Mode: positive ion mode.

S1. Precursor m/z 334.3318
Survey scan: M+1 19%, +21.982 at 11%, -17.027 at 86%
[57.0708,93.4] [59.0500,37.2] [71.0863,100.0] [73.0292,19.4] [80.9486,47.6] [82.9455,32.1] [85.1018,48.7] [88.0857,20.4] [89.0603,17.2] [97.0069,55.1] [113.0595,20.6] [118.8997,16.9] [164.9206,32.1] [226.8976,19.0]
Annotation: Ion formula C19H44NO3+; adduct and structure open. This ion alone may not settle the call. RT = 5.3 min Energy setting: 27.5.
Annotated peaks: 85.1018 = C6H13+ | 73.0292 = C3H5O2+ | 71.0863 = C5H11+ | 59.0500 = C3H7O+ | 57.0708 = C4H9+

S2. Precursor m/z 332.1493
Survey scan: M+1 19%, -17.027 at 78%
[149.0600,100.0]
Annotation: [M+NH4]+ of C18H18O5: Diethylene glycol dibenzoate, O=C(OCCOCCOC(=O)c1ccccc1)c1ccccc1. Class: Benzene and substituted derivatives. RT = 1.1 min Energy setting: 27.5.
Ranked candidates for C18H18O5 [M+NH4]+: Diethylene glycol dibenzoate, O=C(OCCOCCOC(=O)c1ccccc1)c1ccccc1 0.93 | other 0.07
Annotated peaks: 149.0600 = C9H9O2+

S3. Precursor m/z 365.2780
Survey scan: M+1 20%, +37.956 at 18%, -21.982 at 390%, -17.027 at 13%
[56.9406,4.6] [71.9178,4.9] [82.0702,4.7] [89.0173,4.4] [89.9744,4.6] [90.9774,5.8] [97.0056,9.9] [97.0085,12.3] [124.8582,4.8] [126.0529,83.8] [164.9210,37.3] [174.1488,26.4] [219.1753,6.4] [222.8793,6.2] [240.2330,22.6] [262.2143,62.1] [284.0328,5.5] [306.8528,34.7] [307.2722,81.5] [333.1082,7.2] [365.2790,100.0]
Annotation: [M+Na]+ of C19H38N2O3: Lauramidopropyl betaine, CCCCCCCCCCCC(=O)NCCC[N+](C)(C)CC(=O)[O-], or an isomer much like it. RT = 1.3 min Energy setting: 27.5.
Ranked candidates for C19H38N2O3 [M+Na]+: Lauramidopropyl betaine, CCCCCCCCCCCC(=O)NCCC[N+](C)(C)CC(=O)[O-] 0.92 | other 0.08
Annotated peaks: 365.2790 = C19H38N2NaO3+ (precursor) | 307.2722 = C17H36N2NaO+ (loss of C2H2O2) | 262.2143 = C15H29NNaO+ | 240.2330 = C15H30NO+ | 174.1488 = C9H20NO2+ | 126.0529 = C4H9NNaO2+

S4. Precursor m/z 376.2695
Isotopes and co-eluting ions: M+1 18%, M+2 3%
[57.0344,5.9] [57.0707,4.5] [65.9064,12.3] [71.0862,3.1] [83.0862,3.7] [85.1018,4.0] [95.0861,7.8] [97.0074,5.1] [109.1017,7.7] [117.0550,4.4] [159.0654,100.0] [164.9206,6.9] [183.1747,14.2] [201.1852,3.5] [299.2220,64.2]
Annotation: Likely formula C19H34O6 ([M+NH4]+, ion C19H38NO6+). Class: Glycerolipids. RT = 3.4 min Energy setting: 27.5.
Annotated peaks: 299.2220 = C17H31O4+ (loss of C2H7NO2) | 183.1747 = C12H23O+ | 159.0654 = C7H11O4+ | 117.0550 = C5H9O3+ | 109.1017 = C8H13+ | 95.0861 = C7H11+ | 85.1018 = C6H13+ | 57.0707 = C4H9+ | 57.0344 = C3H5O+

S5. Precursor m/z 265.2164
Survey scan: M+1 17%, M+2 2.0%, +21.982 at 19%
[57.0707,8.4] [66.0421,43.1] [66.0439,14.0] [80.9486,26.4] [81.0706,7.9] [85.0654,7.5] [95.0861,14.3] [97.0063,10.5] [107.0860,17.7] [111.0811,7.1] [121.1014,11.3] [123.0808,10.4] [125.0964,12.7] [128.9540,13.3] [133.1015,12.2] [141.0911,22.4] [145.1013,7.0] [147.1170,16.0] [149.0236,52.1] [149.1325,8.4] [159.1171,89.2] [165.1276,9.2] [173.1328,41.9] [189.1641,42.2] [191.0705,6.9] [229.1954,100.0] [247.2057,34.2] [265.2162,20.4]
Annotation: Ion formula C17H29O2+; adduct and structure open. RT = 1.6 min Energy setting: 27.5.
Annotated peaks: 265.2162 = C17H29O2+ (precursor) | 247.2057 = C17H27O+ (loss of H2O) | 229.1954 = C17H25+ (loss of 2 H2O) | 189.1641 = C14H21+ (loss of C3H8O2) | 165.1276 = C11H17O+ | 149.1325 = C11H17+ | 147.1170 = C11H15+ | 145.1013 = C11H13+ | 141.0911 = C8H13O2+ | 133.1015 = C10H13+ | 125.0964 = C8H13O+ | 123.0808 = C8H11O+ | 121.1014 = C9H13+ | 111.0811 = C7H11O+ | 107.0860 = C8H11+ | 95.0861 = C7H11+ | 85.0654 = C5H9O+ | 81.0706 = C6H9+ | 57.0707 = C4H9+

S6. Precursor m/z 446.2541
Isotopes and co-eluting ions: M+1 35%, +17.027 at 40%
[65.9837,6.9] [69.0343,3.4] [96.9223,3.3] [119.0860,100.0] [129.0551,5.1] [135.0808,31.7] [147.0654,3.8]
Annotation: Ion formula C25H36NO6+; adduct and structure open. RT = 1.1 min Energy setting: 27.5.
Annotated peaks: 135.0808 = C9H11O+ | 129.0551 = C6H9O3+ | 119.0860 = C9H11+

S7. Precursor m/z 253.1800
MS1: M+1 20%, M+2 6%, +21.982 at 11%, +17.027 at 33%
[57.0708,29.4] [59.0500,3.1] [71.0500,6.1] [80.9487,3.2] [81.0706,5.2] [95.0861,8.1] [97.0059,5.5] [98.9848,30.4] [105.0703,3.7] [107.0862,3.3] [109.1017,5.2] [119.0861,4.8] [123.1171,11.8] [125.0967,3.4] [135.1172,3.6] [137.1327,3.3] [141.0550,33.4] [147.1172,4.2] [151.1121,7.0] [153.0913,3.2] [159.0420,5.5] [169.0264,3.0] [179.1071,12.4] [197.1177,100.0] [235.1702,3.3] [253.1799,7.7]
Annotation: Likely formula C15H24O3 ([M+H]+, ion C15H25O3+). RT = 1.4 min Energy setting: 27.5.
Annotated peaks: 253.1799 = C15H25O3+ (precursor) | 197.1177 = C11H17O3+ (loss of C4H8) | 179.1071 = C11H15O2+ (loss of C4H10O) | 151.1121 = C10H15O+ | 147.1172 = C11H15+ | 141.0550 = C7H9O3+ | 123.1171 = C9H15+ | 119.0861 = C9H11+ | 109.1017 = C8H13+ | 95.0861 = C7H11+ | 81.0706 = C6H9+ | 71.0500 = C4H7O+ | 57.0708 = C4H9+

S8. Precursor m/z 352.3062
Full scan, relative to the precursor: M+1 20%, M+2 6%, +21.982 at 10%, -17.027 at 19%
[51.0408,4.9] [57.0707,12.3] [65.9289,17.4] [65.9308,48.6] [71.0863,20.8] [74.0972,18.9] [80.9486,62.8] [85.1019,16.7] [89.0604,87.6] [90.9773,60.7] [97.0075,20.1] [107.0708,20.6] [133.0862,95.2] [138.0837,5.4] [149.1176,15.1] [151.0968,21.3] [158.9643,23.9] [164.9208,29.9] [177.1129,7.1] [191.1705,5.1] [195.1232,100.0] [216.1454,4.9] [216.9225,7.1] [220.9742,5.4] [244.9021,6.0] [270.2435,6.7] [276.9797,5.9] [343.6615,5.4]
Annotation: Likely formula C18H38O5 ([M+NH4]+, ion C18H42NO5+). Class: Organooxygen compounds. RT = 2.0 min Energy setting: 27.5.
Ranked candidates for C18H38O5 [M+NH4]+: 2-[2-[2-(2-decoxyethoxy)ethoxy]ethoxy]ethanol, CCCCCCCCCCOCCOCCOCCOCCO 0.15 | 2-[2-[2-(2-decan-2-yloxyethoxy)ethoxy]ethoxy]ethanol, CCCCCCCCC(C)OCCOCCOCCOCCO 0.11 | other 0.74
Annotated peaks: 270.2435 = C16H32NO2+ (loss of C2H10O3) | 195.1232 = C8H19O5+ | 151.0968 = C6H15O4+ | 149.1176 = C7H17O3+ | 107.0708 = C4H11O3+ | 85.1019 = C6H13+ | 71.0863 = C5H11+ | 57.0707 = C4H9+

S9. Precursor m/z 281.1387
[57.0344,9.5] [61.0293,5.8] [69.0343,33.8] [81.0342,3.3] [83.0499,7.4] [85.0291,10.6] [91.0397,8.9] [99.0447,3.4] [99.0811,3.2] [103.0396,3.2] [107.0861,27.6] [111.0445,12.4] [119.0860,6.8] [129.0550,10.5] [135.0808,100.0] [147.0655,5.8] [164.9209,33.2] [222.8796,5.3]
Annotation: Ion formula C15H21O5+; adduct and structure open. RT = 1.1 min Energy setting: 27.5.
Ranked candidates for C15H22O6 [M+H-H2O]+: Cc1ccc(C2OC(CO)C(O)C(C(O)CO)O2)cc1C 0.27 | Cc1ccc(C2OCC(O)C(C(O)C(O)CO)O2)cc1C 0.09 | Cc1ccc(C2OCC(O)C(C(O)C(O)CO)O2)c(C)c1 0.07 | other 0.57
Annotated peaks: 147.0655 = C6H11O4+ | 135.0808 = C9H11O+ | 129.0550 = C6H9O3+ | 119.0860 = C9H11+ | 111.0445 = C6H7O2+ | 107.0861 = C8H11+ | 91.0397 = C3H7O3+ | 85.0291 = C4H5O2+ | 83.0499 = C5H7O+ | 69.0343 = C4H5O+ | 61.0293 = C2H5O2+ | 57.0344 = C3H5O+

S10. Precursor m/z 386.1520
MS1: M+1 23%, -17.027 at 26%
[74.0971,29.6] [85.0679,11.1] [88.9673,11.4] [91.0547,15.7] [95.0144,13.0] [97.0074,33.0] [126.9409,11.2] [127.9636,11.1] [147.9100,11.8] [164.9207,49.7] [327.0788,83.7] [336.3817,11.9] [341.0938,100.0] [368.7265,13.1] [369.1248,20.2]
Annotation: Ion formula C21H25NO4P+; adduct and structure open. This ion alone may not settle the call. RT = 1.6 min Energy setting: 27.5.
Annotated peaks: 369.1248 = C21H22O4P+ (loss of NH3) | 341.0938 = C19H18O4P+ (loss of C2H7N) | 327.0788 = C18H16O4P+ (loss of C3H9N) | 91.0547 = C7H7+

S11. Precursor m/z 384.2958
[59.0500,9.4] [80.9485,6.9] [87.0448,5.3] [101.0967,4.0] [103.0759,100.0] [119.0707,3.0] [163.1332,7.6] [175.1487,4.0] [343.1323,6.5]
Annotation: Likely formula C18H38O7 ([M+NH4]+, ion C18H42NO7+). Class: Organooxygen compounds. RT = 1.3 min Energy setting: 27.5.
Ranked candidates for C18H38O7 [M+NH4]+: CCCCOCCOCCOCOCOCCOCCOCCCC (in silico) 0.21 | other 0.79
Annotated peaks: 175.1487 = C13H19+ | 163.1332 = C8H19O3+ | 103.0759 = C5H11O2+ | 101.0967 = C6H13O+ | 87.0448 = C4H7O2+ | 59.0500 = C3H7O+

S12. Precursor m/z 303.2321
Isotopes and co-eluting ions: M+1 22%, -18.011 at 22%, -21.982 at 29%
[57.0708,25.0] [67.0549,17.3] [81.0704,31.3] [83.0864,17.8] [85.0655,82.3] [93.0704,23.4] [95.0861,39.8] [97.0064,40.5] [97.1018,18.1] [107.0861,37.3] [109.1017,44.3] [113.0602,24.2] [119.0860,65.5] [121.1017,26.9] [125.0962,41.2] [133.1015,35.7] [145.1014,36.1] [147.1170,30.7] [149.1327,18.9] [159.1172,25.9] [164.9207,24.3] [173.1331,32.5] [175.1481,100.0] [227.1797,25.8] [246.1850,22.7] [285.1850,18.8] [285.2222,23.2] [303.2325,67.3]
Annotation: Ion formula C20H31O2+; adduct and structure open. RT = 1.3 min Energy setting: 27.5.
Annotated peaks: 303.2325 = C20H31O2+ (precursor) | 285.2222 = C20H29O+ (loss of H2O) | 227.1797 = C17H23+ (loss of C3H8O2) | 175.1481 = C13H19+ | 173.1331 = C13H17+ | 159.1172 = C12H15+ | 149.1327 = C11H17+ | 147.1170 = C11H15+ | 145.1014 = C11H13+ | 133.1015 = C10H13+ | 125.0962 = C8H13O+ | 121.1017 = C9H13+ | 119.0860 = C9H11+ | 113.0602 = C6H9O2+ | 109.1017 = C8H13+ | 107.0861 = C8H11+ | 97.1018 = C7H13+ | 95.0861 = C7H11+ | 93.0704 = C7H9+ | 85.0655 = C5H9O+ | 83.0864 = C6H11+ | 81.0704 = C6H9+ | 67.0549 = C5H7+ | 57.0708 = C4H9+

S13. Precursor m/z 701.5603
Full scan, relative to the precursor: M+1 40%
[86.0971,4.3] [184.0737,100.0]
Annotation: Likely formula C39H77N2O6P ([M+H]+, ion C39H78N2O6P+). RT = 8.7 min Energy setting: 27.5.
Annotated peaks: 184.0737 = C5H15NO4P+ | 86.0971 = C5H12N+

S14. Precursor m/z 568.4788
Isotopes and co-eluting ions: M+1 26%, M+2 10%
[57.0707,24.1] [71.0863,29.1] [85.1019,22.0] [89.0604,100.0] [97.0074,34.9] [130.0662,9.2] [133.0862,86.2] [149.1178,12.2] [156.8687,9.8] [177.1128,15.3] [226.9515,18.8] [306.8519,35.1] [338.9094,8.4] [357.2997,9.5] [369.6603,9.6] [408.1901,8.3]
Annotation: Likely formula C30H62O8 ([M+NH4]+, ion C30H66NO8+). RT = 5.4 min Energy setting: 27.5.
Ranked candidates for C30H62O8 [M+NH4]+: CCCCCCCCCCCCCCCCOCCOCCOCCOCCOCCOCCOCCO 0.51 | other 0.49
Annotated peaks: 149.1178 = C7H17O3+ | 85.1019 = C6H13+ | 71.0863 = C5H11+ | 57.0707 = C4H9+

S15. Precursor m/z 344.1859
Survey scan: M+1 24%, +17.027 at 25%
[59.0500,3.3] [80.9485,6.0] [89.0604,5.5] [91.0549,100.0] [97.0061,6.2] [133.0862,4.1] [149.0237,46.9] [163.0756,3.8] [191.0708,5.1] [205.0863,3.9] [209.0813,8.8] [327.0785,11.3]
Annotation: Likely formula C20H22O4 ([M+NH4]+, ion C20H26NO4+). RT = 1.7 min Energy setting: 27.5.
Ranked candidates for C20H22O4 [M+NH4]+: 3-O-(1-phenylpropyl) 1-O-propyl benzene-1,3-dicarboxylate, CCCOC(=O)c1cccc(C(=O)OC(CC)c2ccccc2)c1 0.05 | bis(1-phenylpropyl), CCC(OC(=O)C(=O)OC(CC)c1ccccc1)c1ccccc1 0.04 | CCCOC(=O)c1ccccc1C(=O)OC(CC)c1ccccc1 (in silico) 0.03 | other 0.88
Annotated peaks: 209.0813 = C11H13O4+ | 191.0708 = C11H11O3+ | 149.0237 = C8H5O3+ | 91.0549 = C7H7+

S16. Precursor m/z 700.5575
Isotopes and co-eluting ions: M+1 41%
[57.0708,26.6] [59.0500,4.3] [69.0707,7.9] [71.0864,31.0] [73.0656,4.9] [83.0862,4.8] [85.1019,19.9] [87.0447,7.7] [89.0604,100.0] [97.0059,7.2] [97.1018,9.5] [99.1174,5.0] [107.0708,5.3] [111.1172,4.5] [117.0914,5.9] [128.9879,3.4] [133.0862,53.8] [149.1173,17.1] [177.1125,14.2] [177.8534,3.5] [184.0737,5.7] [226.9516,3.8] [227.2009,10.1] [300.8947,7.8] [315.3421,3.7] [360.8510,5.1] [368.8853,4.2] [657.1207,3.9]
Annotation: Likely formula C36H74O11 ([M+NH4]+, ion C36H78NO11+). RT = 5.1 min Energy setting: 27.5.
Ranked candidates for C36H74O11 [M+NH4]+: CCCCCCCCCCCCCCCCOCCOCCOCCOCCOCCOCCOCCOCCOCCOCCO 0.51 | other 0.49
Annotated peaks: 227.2009 = C14H27O2+ | 177.1125 = C8H17O4+ | 149.1173 = C7H17O3+ | 133.0862 = C6H13O3+ | 117.0914 = C6H13O2+ | 111.1172 = C8H15+ | 107.0708 = C4H11O3+ | 99.1174 = C7H15+ | 97.1018 = C7H13+ | 89.0604 = C4H9O2+ | 87.0447 = C4H7O2+ | 85.1019 = C6H13+ | 83.0862 = C6H11+ | 73.0656 = C4H9O+ | 71.0864 = C5H11+ | 69.0707 = C5H9+ | 59.0500 = C3H7O+ | 57.0708 = C4H9+

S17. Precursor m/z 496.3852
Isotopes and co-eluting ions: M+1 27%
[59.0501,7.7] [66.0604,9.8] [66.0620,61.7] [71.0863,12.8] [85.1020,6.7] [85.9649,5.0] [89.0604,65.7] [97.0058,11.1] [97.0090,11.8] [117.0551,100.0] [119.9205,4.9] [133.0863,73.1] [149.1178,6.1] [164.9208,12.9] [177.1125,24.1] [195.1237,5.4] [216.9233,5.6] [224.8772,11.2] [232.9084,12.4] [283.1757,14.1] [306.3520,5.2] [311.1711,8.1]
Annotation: Likely formula C25H50O8 ([M+NH4]+, ion C25H54NO8+). RT = 2.7 min Energy setting: 27.5.
Ranked candidates for C25H50O8 [M+NH4]+: CCCCCCCCCCCCOCCOCCOCCOCCOCCOCC(=O)OC 0.51 | other 0.49
Annotated peaks: 311.1711 = C13H27O8+ | 283.1757 = C12H27O7+ | 195.1237 = C8H19O5+ | 177.1125 = C8H17O4+ | 149.1178 = C7H17O3+ | 133.0863 = C6H13O3+ | 117.0551 = C5H9O3+ | 89.0604 = C4H9O2+ | 85.1020 = C6H13+ | 71.0863 = C5H11+ | 59.0501 = C3H7O+

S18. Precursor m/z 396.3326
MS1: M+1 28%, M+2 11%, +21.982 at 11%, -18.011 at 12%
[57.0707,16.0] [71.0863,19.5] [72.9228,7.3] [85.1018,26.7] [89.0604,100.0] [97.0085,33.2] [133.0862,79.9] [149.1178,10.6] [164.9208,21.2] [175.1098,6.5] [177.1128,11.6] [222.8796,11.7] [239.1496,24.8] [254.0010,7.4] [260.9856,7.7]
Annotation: Likely formula C20H42O6 ([M+NH4]+, ion C20H46NO6+). Class: Organooxygen compounds. RT = 2.0 min Energy setting: 27.5.
Ranked candidates for C20H42O6 [M+NH4]+: 2-[2-[2-[2-(2-decoxyethoxy)ethoxy]ethoxy]ethoxy]ethanol, CCCCCCCCCCOCCOCCOCCOCCOCCO 0.14 | CCCCCCCCC(C)OCCOCCOCCOCCOCCO 0.13 | CCCCCCC(C)CCOCCOCCOCCOCCOCCO 0.04 | CCCCCCCC(CC)OCCOCCOCCOCCOCCO 0.03 | other 0.66
Annotated peaks: 239.1496 = C10H23O6+ | 177.1128 = C8H17O4+ | 149.1178 = C7H17O3+ | 133.0862 = C6H13O3+ | 89.0604 = C4H9O2+ | 85.1018 = C6H13+ | 71.0863 = C5H11+ | 57.0707 = C4H9+

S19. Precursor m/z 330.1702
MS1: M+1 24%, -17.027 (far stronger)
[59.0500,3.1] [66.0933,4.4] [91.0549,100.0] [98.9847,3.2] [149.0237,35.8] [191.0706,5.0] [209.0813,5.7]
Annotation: Ion formula C19H24NO4+; adduct and structure open. RT = 1.7 min Energy setting: 27.5.
Annotated peaks: 209.0813 = C11H13O4+ | 191.0706 = C11H11O3+ | 149.0237 = C8H5O3+ | 91.0549 = C7H7+

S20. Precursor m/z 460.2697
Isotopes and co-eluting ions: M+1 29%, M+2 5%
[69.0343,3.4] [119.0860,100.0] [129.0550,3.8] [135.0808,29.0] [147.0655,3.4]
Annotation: Formula only (level 4): ion C26H38NO6+; adduct uncertain. RT = 1.0 min Energy setting: 27.5.
Annotated peaks: 135.0808 = C9H11O+ | 119.0860 = C9H11+

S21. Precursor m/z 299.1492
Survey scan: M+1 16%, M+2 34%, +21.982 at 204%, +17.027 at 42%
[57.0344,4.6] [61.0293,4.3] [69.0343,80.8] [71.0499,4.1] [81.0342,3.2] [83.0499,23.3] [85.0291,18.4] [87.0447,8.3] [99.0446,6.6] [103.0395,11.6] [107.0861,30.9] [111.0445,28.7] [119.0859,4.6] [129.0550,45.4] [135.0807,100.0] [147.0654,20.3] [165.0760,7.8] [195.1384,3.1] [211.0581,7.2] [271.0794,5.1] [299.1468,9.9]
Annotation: Likely formula C15H22O6 ([M+H]+, ion C15H23O6+). RT = 0.9 min Energy setting: 27.5.
Ranked candidates for C15H22O6 [M+H]+: Cc1ccc(C2OCC(O)C(C(O)C(O)CO)O2)cc1C 0.14 | Cc1ccc(C2OC(CO)C(O)C(C(O)CO)O2)cc1C 0.11 | Cc1ccc(C2OCC(O)C(C(O)C(O)CO)O2)c(C)c1 0.05 | other 0.70
Annotated peaks: 299.1468 = C15H23O6+ (precursor) | 165.0760 = C6H13O5+ | 147.0654 = C6H11O4+ | 135.0807 = C9H11O+ | 129.0550 = C6H9O3+ | 119.0859 = C9H11+ | 111.0445 = C6H7O2+ | 107.0861 = C8H11+ | 103.0395 = C4H7O3+ | 99.0446 = C5H7O2+ | 87.0447 = C4H7O2+ | 85.0291 = C4H5O2+ | 83.0499 = C5H7O+ | 71.0499 = C4H7O+ | 69.0343 = C4H5O+ | 61.0293 = C2H5O2+ | 57.0344 = C3H5O+

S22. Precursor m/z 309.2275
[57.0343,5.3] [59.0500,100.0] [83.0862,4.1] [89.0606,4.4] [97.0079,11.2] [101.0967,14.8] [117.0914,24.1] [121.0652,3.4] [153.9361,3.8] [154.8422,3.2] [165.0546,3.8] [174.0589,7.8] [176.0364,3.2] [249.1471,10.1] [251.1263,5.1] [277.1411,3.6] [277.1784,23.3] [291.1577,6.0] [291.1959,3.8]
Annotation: Likely formula C15H32O6 ([M+H]+, ion C15H33O6+). RT = 0.9 min Energy setting: 27.5.
Annotated peaks: 117.0914 = C6H13O2+ | 101.0967 = C6H13O+ | 89.0606 = C4H9O2+ | 83.0862 = C6H11+ | 59.0500 = C3H7O+ | 57.0343 = C3H5O+

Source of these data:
Species: Homo sapiens
MS platform: Thermo Q Exactive Orbitrap
Run details: time: day 0; method: ACN phase; reversed phase C18; positive mode; extract: ACN phase; material: Adipocyte spheroids; treatment: adipogenic differentiation cocktail; strain: TERT-hWA
Project: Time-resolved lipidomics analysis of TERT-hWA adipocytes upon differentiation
